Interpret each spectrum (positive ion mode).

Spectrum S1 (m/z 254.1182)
254.1176	100	C16H16NO2+ (precursor)
106.0367	4
105.0335	89	C7H5O+
95.0493	2
ID: The ion is C16H16NO2+. RT = 269 s

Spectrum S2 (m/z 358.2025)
358.2015	10	C21H28NO4+ (precursor)
354.0516	5
334.0649	4
320.0727	5
313.1389	24
297.1075	4
296.9037	5
289.0441	6
276.1611	4
257.1369	13
256.1339	100	C16H18NO2+
256.0850	8
243.1855	6
226.0851	23
225.1145	8
224.1125	12
215.0095	5
202.0840	5
164.0644	4
159.0685	5
147.0437	5	C9H7O2+
82.0667	5
ID: The ion is C21H28NO4+. RT = 450 s

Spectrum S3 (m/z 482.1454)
482.1434	100	C25H24NO9+ (precursor)
465.1483	2
465.1058	2
464.1339	7	C25H22NO8+ (loss of H2O)
452.1191	2
310.0723	2
274.0728	6
273.0605	19
272.0560	81	C14H10NO5+
259.0513	2
257.0765	2
245.0664	10
244.0611	54	C13H10NO4+
230.0436	2
229.0393	2
216.0677	3
201.0443	7
ID: C25H24NO9+; most likely C25H23NO9 as [M+H]+. No structure assigned. RT = 315 s

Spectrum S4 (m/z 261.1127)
261.1131	100	C15H17O4+ (precursor)
259.0975	2
246.0894	2	C14H14O4+•
245.0847	3
243.0970	1
231.0633	1
230.0543	2
229.0510	2
228.0807	1
213.0613	1
207.0515	1
204.0647	1
203.0714	21	C12H11O3+ (loss of C3H6O)
203.0339	1	C11H7O4+ (loss of C4H10)
189.0551	3	C11H9O3+ (loss of C4H8O)
187.0406	3
186.0721	1
176.0507	1
161.0571	1
159.0443	1	C10H7O2+
131.0516	1
117.0750	1
ID: C15H17O4+; most likely C15H16O4 as [M+H]+. No structure assigned. RT = 237 s

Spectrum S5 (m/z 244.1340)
244.1342	58	C15H18NO2+ (precursor)
189.0750	11
188.0712	100	C11H10NO2+ (loss of C4H8)
160.0774	4
134.0600	11	C8H8NO+
ID: C15H18NO2+; most likely C15H17NO2 as [M+H]+. No structure assigned. Class: Quinolines and derivatives. RT = 291 s.
Candidates for C15H17NO2 [M+H]+, with the chance of each: 20% Cn1c(=O)c2c(c3ccccc31)OC(C)(C)CC2; 80% other

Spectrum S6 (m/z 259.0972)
259.0977	100	C15H15O4+ (precursor)
252.9508	2
244.0742	3	C14H12O4+•
243.0660	1	C14H11O4+ (loss of CH4)
234.9435	1
231.1043	2
231.0644	1
230.0511	2
229.0959	1
229.0506	11	C13H9O4+ (loss of C2H6)
227.0709	3	C14H11O3+ (loss of CH4O)
217.0868	1	C13H13O3+ (loss of C2H2O)
217.0498	4	C12H9O4+ (loss of C3H6)
213.0547	2	C13H9O3+ (loss of C2H6O)
205.0494	5	C11H9O4+ (loss of C4H6)
202.0884	3
202.0330	1
201.0561	2	C12H9O3+ (loss of C3H6O)
189.0556	7	C11H9O3+ (loss of C4H6O)
187.0412	1
177.0510	1
161.0627	1
ID: The ion is C15H15O4+. Possibly formed in the source. RT = 383 s

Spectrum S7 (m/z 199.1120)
199.1117	100	C14H15O+ (precursor)
185.0925	4
184.0890	21	C13H12O+•
183.0817	7	C13H11O+ (loss of CH4)
182.1206	3
174.9726	6
171.1191	5
171.0823	17
170.0737	8	C12H10O+•
169.0604	4
166.0806	2
158.0736	11	C11H10O+•
157.0953	3
157.0653	16	C11H9O+ (loss of C3H6)
152.0577	3
145.0655	5	C10H9O+ (loss of C4H6)
143.0863	3	C11H11+ (loss of C3H4O)
141.0708	3	C11H9+ (loss of C3H6O)
131.0497	2	C9H7O+ (loss of C5H8)
129.0711	6	C10H9+ (loss of C4H6O)
128.0651	4
115.0530	3
ID: The ion is C14H15O+. RT = 278 s

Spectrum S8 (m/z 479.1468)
372.1110	4
371.1023	5
362.0952	4
303.0629	2
276.0839	2
275.0746	10
269.0815	3
266.0710	10	C18H11NaO+•
257.0634	4
253.0855	5	C16H13O3+
252.0712	10
251.0687	100	C14H12NaO3+
248.0596	5
229.0871	9	C14H13O3+
175.0407	3
ID: The ion is C28H24NaO6+. RT = 284 s

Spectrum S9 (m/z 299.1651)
299.1647	100	C19H23O3+ (precursor)
244.1058	7
243.1018	43	C15H15O3+ (loss of C4H8)
188.0429	11
187.0392	90	C11H7O3+
159.0445	7	C10H7O2+
131.0505	5
ID: C19H23O3+; most likely C19H22O3 as [M+H]+. No structure assigned. RT = 437 s

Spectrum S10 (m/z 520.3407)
520.3432	100	C26H51NO7P+ (precursor)
518.2587	6
506.9133	6
502.3344	6
501.1852	8
497.2002	6
473.1835	7
472.1807	13
371.1149	6
279.0684	12
274.0684	6
272.0642	6
266.0878	8
260.1036	6
229.0847	6	C7H18O6P+
190.0604	6
189.0546	10	C11H9O3+
185.0755	6
184.0737	76	C5H15NO4P+
175.0380	6
124.9983	6
104.1079	30	C5H14NO+
ID: Lipid: LPC 18:2 (C26H50NO7P, [M+H]+). The chain is known only by its carbons and double bonds. RT = 420 s

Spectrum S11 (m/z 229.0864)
229.0868	100	C14H13O3+ (precursor)
214.0613	4
213.0522	2
211.0770	3
204.9678	1
202.0631	1
201.0551	1	C12H9O3+ (loss of C2H4)
197.0660	1
187.0780	1
187.0385	7	C11H7O3+ (loss of C3H6)
185.0934	1
185.0638	1
175.0396	14	C10H7O3+ (loss of C4H6)
172.0516	1
159.0448	5	C10H7O2+ (loss of C4H6O)
158.0747	2
156.0846	1
147.0438	2	C9H7O2+ (loss of C5H6O)
145.0684	1
132.0530	1
131.0491	3	C9H7O+ (loss of C5H6O2)
115.0538	1	C9H7+
ID: C14H13O3+; most likely C14H12O3 as [M+H]+. No structure assigned. RT = 555 s.
Candidates for C14H12O3 [M+H]+, with the chance of each: 19% Seselin, CC1(C)C=Cc2c(ccc3ccc(=O)oc23)O1; 11% Xanthyletin, CC1(C)C=Cc2cc3ccc(=O)oc3cc2O1; 70% other

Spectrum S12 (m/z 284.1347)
284.1385	5
268.1091	7
267.1075	26	C10H19O8+ (loss of NH3)
263.0505	4
221.0354	6
204.0262	5
203.0225	5
180.0907	13
164.0631	9
163.0607	72	C6H11O5+
163.0350	5
152.0571	5
146.0521	4
145.0495	100	C6H9O4+
128.0443	4
127.0405	26
109.0274	4
105.0550	15	C4H9O3+
97.0267	7
91.0387	12	C3H7O3+
87.0438	10	C4H7O2+
85.0287	62	C4H5O2+
ID: C10H22NO8+; most likely C10H18O8 as [M+NH4]+. No structure assigned. RT = 25 s

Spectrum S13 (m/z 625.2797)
625.2799	3	C38H41O8+ (precursor)
569.2153	4
558.2246	7
557.2160	15
383.2118	4
382.2078	11
381.2065	47	C24H29O4+
353.2141	3
325.1446	19	C20H21O4+
314.1465	19
313.1437	100	C19H21O4+
283.0961	3
271.0964	8	C16H15O4+
258.0847	3
257.0844	20
246.0841	4
245.0809	23	C14H13O4+
215.0701	3
204.0760	7
203.0706	61	C12H11O3+
187.0403	5	C11H7O3+
175.0376	8
ID: The ion is C38H41O8+. Class: Coumarins and derivatives. RT = 573 s

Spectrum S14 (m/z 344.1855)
344.1864	79	C20H26NO4+ (precursor)
260.1288	21	C15H18NO3+ (loss of C5H8O)
259.0967	49	C15H15O4+ (loss of C5H11N)
243.1218	15
242.1180	100	C15H16NO2+
241.0845	13
231.0970	5
227.0952	3
224.1087	6
214.0881	2
212.0713	4
200.0708	19	C12H10NO2+
190.0603	3
189.0555	46	C11H9O3+
188.0708	16	C11H10NO2+
182.0764	3
176.0692	3
172.0781	3
162.0554	3
160.0740	3
131.0498	4	C9H7O+
85.0649	8	C5H9O+
ID: The ion is C20H26NO4+. Class: Quinolines and derivatives. RT = 332 s

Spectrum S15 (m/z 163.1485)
163.1485	100	C12H19+ (precursor)
135.1166	2	C10H15+ (loss of C2H4)
121.1015	2	C9H13+ (loss of C3H6)
108.0883	3
107.0851	34	C8H11+ (loss of C4H8)
95.0852	3	C7H11+ (loss of C5H8)
93.0687	1
82.0726	1
81.0695	15	C6H9+ (loss of C6H10)
79.0541	2	C6H7+ (loss of C6H12)
ID: The ion is C12H19+. RT = 480 s

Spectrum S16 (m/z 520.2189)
520.2183	88	C26H34NO10+ (precursor)
518.3479	3
489.1692	2
377.1263	3
369.1194	4
351.1072	4	C17H19O8+
261.0761	2
208.0705	9
207.0652	100	C11H11O4+
207.0101	2
206.9829	2
203.1779	2
203.0717	3
179.0738	4
176.0385	5
175.0398	36	C10H7O3+
164.0459	3
152.1070	16	C9H14NO+
147.0445	10	C9H7O2+
121.0645	14	C8H9O+
119.0490	7	C8H7O+
109.0340	2
ID: C26H34NO10+; most likely C26H33NO10 as [M+H]+. No structure assigned. Class: Cinnamic acids and derivatives. RT = 142 s.
Candidates for C26H33NO10 [M+H]+, with the chance of each: 21% CNCCc1ccc(OC2OC(COC(=O)C=Cc3cc(OC)c(O)c(OC)c3)C(O)C(O)C2O)cc1 (in silico); 79% other

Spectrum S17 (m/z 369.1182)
369.1191	29	C17H21O9+ (precursor)
351.1078	19	C17H19O8+ (loss of H2O)
208.0709	11
207.0659	100	C11H11O4+
179.0724	3
176.0437	5
175.0394	36	C10H7O3+
147.0446	16	C9H7O2+
119.0489	11	C8H7O+
109.0285	3
ID: The ion is C17H21O9+. Class: Cinnamic acids and derivatives. RT = 170 s

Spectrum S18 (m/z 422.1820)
422.1828	100	C21H28NO8+ (precursor)
382.1627	7
349.1029	8
337.0514	5
326.0585	5
304.0919	5
272.0943	5
261.1346	11
260.1284	41	C15H18NO3+
259.0991	7
243.1211	13
242.1183	90	C15H16NO2+
240.1018	6	C15H14NO2+
227.0932	11
203.0679	6
201.0855	6
200.1072	5	C13H14NO+
200.0718	10	C12H10NO2+
189.0775	8
188.0728	31
177.1286	5	C12H17O+
143.0549	5
ID: C21H28NO8+; most likely C21H27NO8 as [M+H]+. No structure assigned. Class: Quinolines and derivatives. RT = 155 s

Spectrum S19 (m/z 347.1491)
347.1486	8	C19H23O6+ (precursor)
330.1426	10
329.1380	67
246.0839	9
245.0810	100	C14H13O4+
228.0744	5
227.0708	42	C14H11O3+
217.0856	5	C13H13O3+
203.0701	5	C12H11O3+
203.0355	4
199.0754	3
191.0344	2
187.0392	3
175.0393	18	C10H7O3+
85.0639	12
ID: C19H23O6+; most likely C19H22O6 as [M+H]+. No structure assigned. Class: Coumarins and derivatives. RT = 355 s.
Candidates for C19H22O6 [M+H]+, with the chance of each: 47% CC(C)CC(=O)OC1C(O)c2c(ccc3ccc(=O)oc23)OC1(C)C; 8% CCC(C)C(=O)OC1C(O)c2c(ccc3ccc(=O)oc23)OC1(C)C; 3% CC(C)CC(=O)OC1c2c(ccc3ccc(=O)oc23)OC(C)(C)C1O; 42% other

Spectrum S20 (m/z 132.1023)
132.1021	100	C6H14NO2+ (precursor)
116.0350	2
87.0557	2
86.0965	68	C5H12N+ (loss of CH2O2)
ID: C6H14NO2+; most likely C6H13NO2 as [M+H]+. No structure assigned. Class: Carboxylic acids and derivatives. RT = 23 s.
Candidates for C6H13NO2 [M+H]+, with the chance of each: 34% Leucine, CC(C)CC(N)C(=O)O; 66% other

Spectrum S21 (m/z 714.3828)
714.3840	100	C35H52N7O9+ (precursor)
696.3702	16
686.3838	5
616.3173	3
615.3108	5
518.2682	13
500.2455	8
490.2692	6
419.2005	3
417.2159	6
361.1919	3	C23H25N2O2+
360.1924	6	C19H26N3O4+
332.2016	3	C23H26NO+
304.1299	6	C15H18N3O4+
294.1775	3	C10H24N5O5+
235.1456	4	C13H19N2O2+
224.1059	4
198.1311	3
197.1295	36	C10H17N2O2+
170.1369	5
169.1341	50	C9H17N2O+
136.0768	7	C8H10NO+
ID: C35H52N7O9+; most likely C35H51N7O9 as [M+H]+. No structure assigned. RT = 214 s.
Candidates for C35H51N7O9 [M+H]+, with the chance of each: 21% CC(C)C1NC(=O)C2CCCN2C(=O)C(C(C)C)NC(=O)C2CCCN2C(=O)C(C(C)O)NC(=O)CNC(=O)C(Cc2ccc(O)cc2)NC1=O (in silico); 79% other

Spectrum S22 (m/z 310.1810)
310.1811	38	C20H24NO2+ (precursor)
301.0907	2
300.9055	2
298.0630	4
297.0894	2
294.2907	2
287.0901	3
279.0789	2
275.0761	11
275.0352	3
266.0791	3
244.1259	3
243.1221	8
242.1182	100	C15H16NO2+ (loss of C5H8)
207.1393	7	C13H19O2+
189.1284	13	C13H17O+
175.0467	3
173.0616	2
141.1246	3
122.0667	4
121.0658	50	C8H9O+
105.0344	50	C7H5O+
ID: The ion is C20H24NO2+. Class: Benzene and substituted derivatives. RT = 394 s

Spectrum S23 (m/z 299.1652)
299.1645	11	C19H23O3+ (precursor)
232.1058	10
231.1022	95	C14H15O3+ (loss of C5H8)
189.0561	2
176.0426	8
175.0398	100	C10H7O3+
147.0450	8	C9H7O2+
ID: The ion is C19H23O3+. Class: Coumarins and derivatives. RT = 488 s

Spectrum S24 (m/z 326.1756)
326.1774	45	C20H24NO3+ (precursor)
324.1226	22
309.1706	15
308.1649	100	C20H22NO2+ (loss of H2O)
297.1115	7
292.0885	5
291.1365	7
285.1113	4
271.0966	11
258.0797	7
243.0622	5
239.0708	6	C15H11O3+ (loss of C5H13N)
236.1081	6	C16H14NO+ (loss of C4H10O2)
227.0695	5
205.1230	35	C13H17O2+
188.1169	6
187.1131	59	C13H15O+
172.0925	6
159.1180	8	C12H15+
121.0661	26
106.0372	15
105.0334	94	C7H5O+
ID: C20H24NO3+; most likely C20H23NO3 as [M+H]+. No structure assigned. RT = 322 s

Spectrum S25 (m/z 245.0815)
245.0835	30	C14H13O4+ (precursor)
236.1039	7
235.0966	5
233.0700	9
229.0865	19
224.0505	5
211.0775	9
204.0764	20
203.0708	100	C12H11O3+ (loss of C2H2O)
202.1027	11
187.0394	15	C11H7O3+ (loss of C3H6O)
185.1004	8
184.0902	5
177.0562	7
175.0390	37	C10H7O3+ (loss of C4H6O)
173.0965	5	C12H13O+ (loss of C2O3)
170.0117	8
156.0597	4
155.0828	8
143.0292	5
131.0481	5
91.0548	4	C7H7+
ID: The ion is C14H13O4+. Class: Coumarins and derivatives. RT = 137 s.
Candidates, with the chance of each: 30% Khellactone, CC1(C)Oc2ccc3ccc(=O)oc3c2C(O)C1O as [M+H-H2O]+; 5% (2-oxo-8-prop-2-enylchromen-7-yl) acetate, C=CCc1c(OC(C)=O)ccc2ccc(=O)oc12 as [M+H]+; 65% other

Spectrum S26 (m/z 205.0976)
205.0978	29	C11H13N2O2+ (precursor)
189.0759	8
188.0714	100	C11H10NO2+ (loss of NH3)
170.0629	2
159.0928	8	C10H11N2+ (loss of CH2O2)
147.0559	2
146.0604	28	C9H8NO+ (loss of C2H5NO)
145.0861	3
144.0792	7
132.0810	3	C9H10N+ (loss of C2H3NO2)
118.0667	6
115.0520	2
105.0359	3
ID: Level 2: Tryptophan | C11H12N2O2 | [M+H]+ | NC(Cc1c[nH]c2ccccc12)C(=O)O The spectrum does not separate it from O=C(O)CNCc1c[nH]c2ccccc12. Belongs to Organoheterocyclic compounds > Indoles and derivatives. RT = 88 s

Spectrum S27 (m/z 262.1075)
246.0857	14
245.0815	100	C14H13O4+ (loss of NH3)
230.0579	5
227.0706	5	C14H11O3+ (loss of H2O + NH3)
212.0476	7
204.0755	4
203.0710	30	C12H11O3+ (loss of C2H5NO)
187.0401	3
ID: The ion is C14H16NO4+. RT = 231 s

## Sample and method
Organism: Citrus sinensis
Mass spectrometer: maXis 4G
Preparation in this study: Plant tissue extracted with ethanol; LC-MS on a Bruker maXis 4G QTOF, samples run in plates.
Material: Roots
Genotype: rootstock: Swingle
Hlb disease rating: 3
Strain: Hamlin
Dataset: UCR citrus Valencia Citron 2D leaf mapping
